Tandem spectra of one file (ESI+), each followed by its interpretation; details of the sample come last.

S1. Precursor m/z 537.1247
[85.028,2]
[109.030,3]
[121.028,100] [C7H5O2+]
[122.033,8]
[127.038,9]
[139.038,3]
[145.049,4]
[159.029,6] [C6H7O5+]
[163.038,2]
[187.041,3]
[195.030,3]
[215.072,2]
[243.067,4]
[271.061,23] [C15H11O5+]
[272.063,5]
[277.035,3]
[287.056,39] [C15H11O6+]
[288.058,5]
[289.070,44] [C15H13O6+]
[290.074,9]
[303.010,2]
-> Ion formula C24H25O14+; adduct and structure open. (p = 0.99). Observed at 3.6 min.

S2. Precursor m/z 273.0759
[77.038,4] [C6H5+]
[98.977,6]
[105.030,4]
[105.045,7]
[121.029,11] [C7H5O2+]
[123.044,100] [C7H7O2+]
[124.049,9]
[139.039,4] [C7H7O3+]
[147.050,4]
[161.062,6]
[163.041,8]
[271.060,68]
-> Ion formula C15H13O5+; adduct and structure open. (p = 0.97). Observed at 3.6 min.

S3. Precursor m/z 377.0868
[111.045,2]
[123.044,100] [C7H7O2+]
[124.047,8]
[139.039,95] [C7H7O3+]
[140.041,6]
[147.044,35] [C9H7O2+]
[148.046,2]
[151.039,5] [C8H7O3+]
[163.041,4]
[165.054,15] [C9H9O3+]
[166.058,3]
[179.067,2]
[189.055,4]
[199.076,2]
[207.064,5]
[271.062,2]
[273.078,7]
-> Ion C18H17O9+, likely [M+H]+ of C18H16O9; structure open. (p = 0.99). Observed at 3.6 min.
Chance of each structure for C18H16O9 [M+H]+: 18% O=C(O)CC(=O)OC1Cc2c(O)cc(O)cc2OC1c1ccc(O)c(O)c1 (in silico); 82% not listed

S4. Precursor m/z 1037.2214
[271.060,71] [C15H11O5+]
[272.063,11]
[273.066,3]
[519.114,100] [C24H23O13+]
[520.118,29]
[521.122,6]
-> Ion formula C48H45O26+; adduct and structure open. (p = 0.96). Observed at 3.6 min.

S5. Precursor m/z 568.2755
[71.050,7]
[85.029,30]
[119.050,8] [C8H7O+]
[129.055,31] [C6H9O3+]
[131.050,10]
[133.064,16] [C9H9O+]
[137.060,69] [C8H9O2+]
[147.044,23] [C9H7O2+]
[147.064,10]
[149.059,100] [C9H9O2+]
[150.062,10]
[151.075,22] [C9H11O2+]
[161.059,22]
[162.065,11]
[163.075,42] [C10H11O2+]
[165.092,14] [C10H13O2+]
[175.076,12] [C11H11O2+]
[177.055,7] [C10H9O3+]
[179.070,22] [C10H11O3+]
[181.086,70] [C10H13O3+]
[182.089,7]
[189.090,21] [C12H13O2+]
[191.070,42] [C11H11O3+]
[207.102,52] [C12H15O3+]
[208.106,7]
[219.103,9]
[233.080,11] [C13H13O4+]
[277.105,7]
[287.129,10] [C20H17NO+•]
[295.119,11] [C15H19O6+]
[311.128,8] [C19H19O4+]
[313.145,14]
[331.156,28]
[332.157,8]
[343.154,10] [C20H23O5+]
[568.275,11] [C28H42NO11+ (precursor)]
-> Ion C28H42NO11+, likely [M+NH4]+ of C28H38O11; structure open. (p = 0.96). Observed at 3.7 min.

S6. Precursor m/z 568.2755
[71.050,7] [C4H7O+]
[85.029,33] [C4H5O2+]
[129.054,36] [C6H9O3+]
[131.049,9] [C9H7O+]
[133.064,12] [C9H9O+]
[137.060,74] [C8H9O2+]
[147.044,21] [C9H7O2+]
[147.064,11]
[149.059,100] [C9H9O2+]
[150.064,11]
[151.075,23] [C9H11O2+]
[161.060,32] [C10H9O2+]
[162.066,12]
[163.075,45] [C10H11O2+]
[165.091,11] [C10H13O2+]
[175.076,13] [C11H11O2+]
[179.070,19] [C10H11O3+]
[181.086,73] [C10H13O3+]
[182.090,9]
[189.091,27] [C12H13O2+]
[191.070,50] [C11H11O3+]
[192.074,7]
[203.071,11] [C12H11O3+]
[207.102,59] [C12H15O3+]
[208.106,8]
[217.086,10] [C13H13O3+]
[231.101,8] [C14H15O3+]
[233.081,17] [C13H13O4+]
[259.096,10] [C15H15O4+]
[277.107,11] [C15H17O5+]
[287.127,15] [C17H19O4+]
[295.117,11] [C15H19O6+]
[311.127,8] [C19H19O4+]
[313.144,14] [C19H21O4+]
[331.154,30] [C19H23O5+]
[343.153,11] [C20H23O5+]
-> Ion C28H42NO11+, likely [M+NH4]+ of C28H38O11; structure open. (p = 0.96). Observed at 3.8 min.

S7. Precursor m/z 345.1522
[131.049,7] [C9H7O+]
[163.075,9] [C10H11O2+]
[183.101,13] [C10H15O3+]
[185.042,10] [C6H10NaO5+]
[203.052,40] [C6H12NaO6+]
[204.057,5]
[345.153,100] [C14H26NaO8+ (precursor)]
-> Ion C14H26NaO8+, likely [M+Na]+ of C14H26O8; structure open. Class: Fatty Acyls. (p = 0.95). Observed at 3.8 min.
Chance of each structure for C14H26O8 [M+Na]+: 14% CCCCCC(CC(=O)O)OC1OC(CO)C(O)C(O)C1O; 86% not listed

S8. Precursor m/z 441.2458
[86.098,1]
[107.085,1]
[127.039,1] [C6H7O3+]
[135.118,1]
[158.998,1]
[179.072,1]
[197.081,4] [C10H13O4+]
[199.097,1] [C10H15O4+]
[201.037,14] [C6H10NaO6+]
[202.041,1]
[203.053,19] [C6H12NaO6+]
[204.058,1]
[219.046,1]
[229.110,3]
[231.112,1]
[238.115,1]
[261.183,9] [C15H26NaO2+]
[262.185,1]
[263.198,14] [C15H28NaO2+]
[264.202,2]
[279.195,1] [C17H27O3+]
[295.159,1]
[296.163,1]
[337.171,1]
[339.186,1]
[441.246,100] [C21H38NaO8+ (precursor)]
-> Ion C21H38NaO8+, likely [M+Na]+ of C21H38O8; structure open. (p = 0.95). Observed at 4.2 min.

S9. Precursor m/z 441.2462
[89.060,15] [C4H9O2+]
[201.034,17]
[202.038,5]
[203.052,23] [C6H12NaO6+]
[261.174,8]
[262.180,5]
[263.200,17] [C17H27O2+]
[441.247,100] [C21H38NaO8+ (precursor)]
-> Ion C21H38NaO8+, likely [M+Na]+ of C21H38O8; structure open. (p = 0.91). Observed at 4.3 min.

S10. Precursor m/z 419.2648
[71.052,3]
[81.069,19] [C6H9+]
[93.071,5]
[99.081,3]
[107.086,17] [C8H11+]
[109.098,8]
[119.085,14] [C9H11+]
[121.103,3]
[123.117,14] [C9H15+]
[127.112,12] [C8H15O+]
[133.101,24] [C10H13+]
[134.101,4]
[135.117,100] [C10H15+]
[136.121,16]
[137.133,7] [C10H17+]
[143.108,18]
[147.118,19]
[149.133,8] [C11H17+]
[151.148,3]
[153.127,11] [C10H17O+]
[161.132,10] [C12H17+]
[163.149,5] [C12H19+]
[203.181,40]
[204.183,8]
[221.190,40] [C15H25O+]
[257.081,11]
-> Ion C21H39O8+, likely [M+H]+ of C21H38O8; structure open. (p = 0.94). Observed at 4.4 min.

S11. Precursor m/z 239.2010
[79.055,8] [C6H7+]
[81.069,15] [C6H9+]
[91.054,7] [C7H7+]
[93.069,17] [C7H9+]
[95.084,18]
[105.071,22]
[107.085,63] [C8H11+]
[108.088,8]
[109.101,14] [C8H13+]
[111.080,4] [C7H11O+]
[119.063,9]
[119.086,30] [C9H11+]
[120.092,7]
[121.101,12] [C9H13+]
[123.116,16] [C9H15+]
[133.100,21]
[135.117,100] [C10H15+]
[136.119,14]
[137.130,10]
[139.116,4]
[145.101,9]
[147.118,15]
[149.131,5]
[151.113,6] [C10H15O+ (C5H12O lost)]
[161.129,6]
[203.179,6] [C15H23+ (2 H2O lost)]
-> Ion formula C15H27O2+; adduct and structure open. (p = 1.00). Observed at 4.8 min.

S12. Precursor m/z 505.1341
[131.051,7]
[153.019,25] [C7H5O4+]
[171.030,7]
[257.081,100] [C15H13O4+]
[258.084,13]
[259.089,3]
-> Ion formula C24H25O12+; adduct and structure open. Class: Flavonoids. (p = 1.00). Observed at 4.9 min.

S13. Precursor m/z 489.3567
[107.085,11] [C8H11+]
[109.100,8]
[119.087,22]
[121.101,13] [C9H13+]
[131.083,6]
[133.101,20] [C10H13+]
[135.116,9] [C10H15+]
[145.101,20] [C11H13+]
[147.117,66] [C11H15+]
[148.121,10]
[149.135,12]
[159.116,9] [C12H15+]
[163.113,7]
[163.149,6]
[175.145,14]
[177.165,16]
[187.148,28] [C14H19+]
[189.163,41] [C14H21+]
[190.168,8]
[191.178,9]
[199.148,7] [C15H19+]
[201.165,100] [C15H21+]
[202.168,15]
[205.160,79]
[206.161,11]
[207.172,15]
[219.173,24]
[220.179,8]
[353.284,18]
[407.333,33]
[408.334,10]
[425.342,27] [C29H45O2+ (CH2O2 + H2O lost)]
[426.343,10]
[435.331,6]
[453.338,20] [C30H45O3+ (2 H2O lost)]
[454.335,7]
-> C30H48O5, seen as [M+H]+. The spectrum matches euscaphic acid, CC1CCC2(C(=O)O)CCC3(C)C(=CCC4C5(C)CC(O)C(O)C(C)(C)C5CCC43C)C2C1(C)O (MSI level 2). Alternative with the same formula: arjunic acid (CC1(C)CCC2(C(=O)O)CCC3(C)C(=CCC4C5(C)CC(O)C(O)C(C)(C)C5CCC43C)C2C1O). Class: Lipids and lipid-like molecules / Prenol lipids. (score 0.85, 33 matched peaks). Observed at 6.3 min.

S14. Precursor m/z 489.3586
[105.070,7] [C8H9+]
[107.086,7] [C8H11+]
[119.086,22] [C9H11+]
[121.101,11] [C9H13+]
[131.086,14] [C10H11+]
[133.102,19] [C10H13+]
[135.117,18] [C10H15+]
[145.102,13] [C11H13+]
[147.117,91] [C11H15+]
[148.119,8]
[149.131,9]
[159.117,15] [C12H15+]
[161.132,8] [C12H17+]
[163.112,9] [C11H15O+]
[163.150,6]
[173.132,9] [C13H17+]
[175.149,14] [C13H19+]
[177.164,28] [C13H21+]
[187.148,53] [C14H19+]
[189.162,22]
[201.164,84] [C15H21+]
[202.168,16]
[203.180,6]
[205.159,100] [C14H21O+]
[206.162,15]
[207.175,8] [C14H23O+]
[213.166,12]
[215.178,6]
[219.175,30] [C15H23O+]
[223.169,9]
[353.284,13]
[407.332,25] [C29H43O+ (CH6O4 lost)]
[408.334,10]
[425.343,22]
[426.346,8]
[453.340,14]
-> Level 2: euscaphic acid | C30H48O5 | [M+H]+ | OC1C(O)CC2(C)C(CCC3(C)C2CC=C2C4C(C(=O)O)(CCC(C)C4(C)O)CCC23C)C1(C)C Ambiguous: arjunic acid (CC1(C)CCC2(C(=O)O)CCC3(C)C(=CCC4C5(C)CC(O)C(O)C(C)(C)C5CCC43C)C2C1O) fits too. Class: Lipids and lipid-like molecules > Prenol lipids. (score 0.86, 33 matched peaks). Observed at 6.3 min.

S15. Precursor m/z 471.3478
[105.069,6]
[107.085,7] [C8H11+]
[119.085,24]
[121.100,15] [C9H13+]
[133.101,14] [C10H13+]
[135.116,12]
[145.101,19] [C11H13+]
[147.117,24] [C11H15+]
[149.133,10] [C11H17+]
[159.117,20] [C12H15+]
[161.135,11]
[163.111,10] [C11H15O+]
[173.132,20] [C13H17+]
[175.148,20] [C13H19+]
[177.164,27] [C13H21+]
[187.148,46] [C14H19+]
[188.151,11]
[189.165,30]
[190.168,8]
[199.147,6]
[201.164,100] [C15H21+]
[202.167,17]
[203.180,15] [C15H23+]
[205.159,83] [C14H21O+]
[206.162,15]
[207.174,9] [C14H23O+]
[213.166,6]
[215.180,7] [C16H23+]
[219.174,11] [C15H23O+]
[223.171,18]
[247.170,8] [C16H23O2+]
[389.323,7]
[407.330,36] [C29H43O+ (CH2O2 + H2O lost)]
[408.336,11]
[425.341,15] [C29H45O2+ (CH2O2 lost)]
[426.343,8]
-> Ion formula C30H47O4+; adduct and structure open. Class: Prenol lipids. (p = 1.00). Observed at 6.3 min.
Chance of each structure: 30% euscaphic acid, CC1CCC2(C(=O)O)CCC3(C)C(=CCC4C5(C)CC(O)C(O)C(C)(C)C5CCC43C)C2C1(C)O as [M+H-H2O]+; 4% Goreishic acid I, CC1=C2C3=CCC4C5(C)CC(O)C(O)C(C)(C)C5CCC4(C)C3(C)CCC2(C(=O)O)CCC1C as [M+H]+; 3% 3-Oxopomolic acid, CC1CCC2(C(=O)O)CCC3(C)C(=CCC4C5(C)CCC(=O)C(C)(C)C5CCC43C)C2C1(C)O as [M+H]+; 63% not listed

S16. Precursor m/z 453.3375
[95.084,7]
[107.083,9]
[109.101,11] [C8H13+]
[119.086,20] [C9H11+]
[121.103,10]
[131.084,8]
[133.100,11]
[135.114,14]
[145.101,28] [C11H13+]
[147.116,13] [C11H15+]
[149.132,13] [C11H17+]
[159.116,16] [C12H15+]
[161.134,11]
[163.146,6]
[173.133,22] [C13H17+]
[175.148,22] [C13H19+]
[177.133,12]
[177.164,31] [C13H21+]
[187.147,34] [C14H19+]
[188.156,6]
[189.165,21]
[199.147,10]
[201.164,83] [C15H21+]
[202.169,15]
[203.181,12]
[205.158,100] [C14H21O+]
[206.159,7]
[213.168,6]
[219.176,7]
[247.167,12]
[253.201,6]
[259.173,8]
[407.332,37] [C29H43O+ (CH2O2 lost)]
[408.329,10]
[435.330,15]
[436.339,10]
-> Ion formula C30H45O3+; adduct and structure open. Class: Prenol lipids. (p = 1.00). Observed at 6.3 min.

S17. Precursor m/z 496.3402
[86.097,4]
[104.107,20] [C5H14NO+]
[124.999,5] [C2H6O4P+]
[184.073,100] [C5H15NO4P+]
[185.076,7]
[258.109,3]
[313.275,5] [C19H37O3+]
[478.329,5] [C24H49NO6P+ (H2O lost)]
[496.340,23] [C24H51NO7P+ (precursor)]
-> Level 3: LPC 16:0 | C24H50NO7P | [M+H]+. The spectrum gives chain length, not branching or attachment site. Observed at 7.0 min.

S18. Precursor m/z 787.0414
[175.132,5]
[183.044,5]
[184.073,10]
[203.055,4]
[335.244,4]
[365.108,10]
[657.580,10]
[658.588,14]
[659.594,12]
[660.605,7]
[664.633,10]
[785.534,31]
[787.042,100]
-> Unassigned. Observed at 10.2 min.

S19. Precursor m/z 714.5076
[95.084,3]
[121.101,4] [C9H13+]
[203.054,8]
[239.240,6]
[261.221,4] [C18H29O+]
[304.263,5] [C20H34NO+]
[313.269,3]
[335.252,3]
[365.109,13]
[573.489,100] [C37H65O4+]
[574.495,40]
[575.502,9] [C37H67O4+]
[599.496,3]
[711.422,20]
[712.434,12]
-> Fragments are those of a phosphatidylethanolamine. Mass fits PE 34:3, C39H72NO8P, as [M+H]+. Observed at 10.8 min.

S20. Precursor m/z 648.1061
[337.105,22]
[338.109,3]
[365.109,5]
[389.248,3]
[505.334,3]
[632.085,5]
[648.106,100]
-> Not annotated. Observed at 11.5 min.

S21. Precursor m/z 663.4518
[136.061,3]
[327.091,3]
[383.146,5]
[438.296,3]
[439.204,20] [C26H32O4P+]
[440.209,16]
[467.307,3]
[495.173,3]
[495.265,100] [C30H40O4P+]
[496.270,26]
[497.269,5]
[551.330,69] [C34H48O4P+]
[552.331,31]
[553.331,4]
[607.393,37] [C38H56O4P+ (C4H8 lost)]
[608.391,21]
[609.404,4]
[651.776,3]
[663.457,14] [C42H64O4P+ (precursor)]
-> Level 2: Tris(2,4-di-tert-butylphenyl)phosphate | C42H63O4P | [M+H]+ | CC(C)(C)c1ccc(OP(=O)(Oc2ccc(C(C)(C)C)cc2C(C)(C)C)Oc2ccc(C(C)(C)C)cc2C(C)(C)C)c(C(C)(C)C)c1 Regioisomers cannot be ruled out by MS2. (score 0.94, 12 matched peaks). Observed at 11.9 min.

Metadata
Source given for the study: food metagenome
Instrument: maXis
Method: dilution 1x
Material: strawberry, self picked from field, washed and refrigerated
Data set: GFOP - subsets - Qemistree
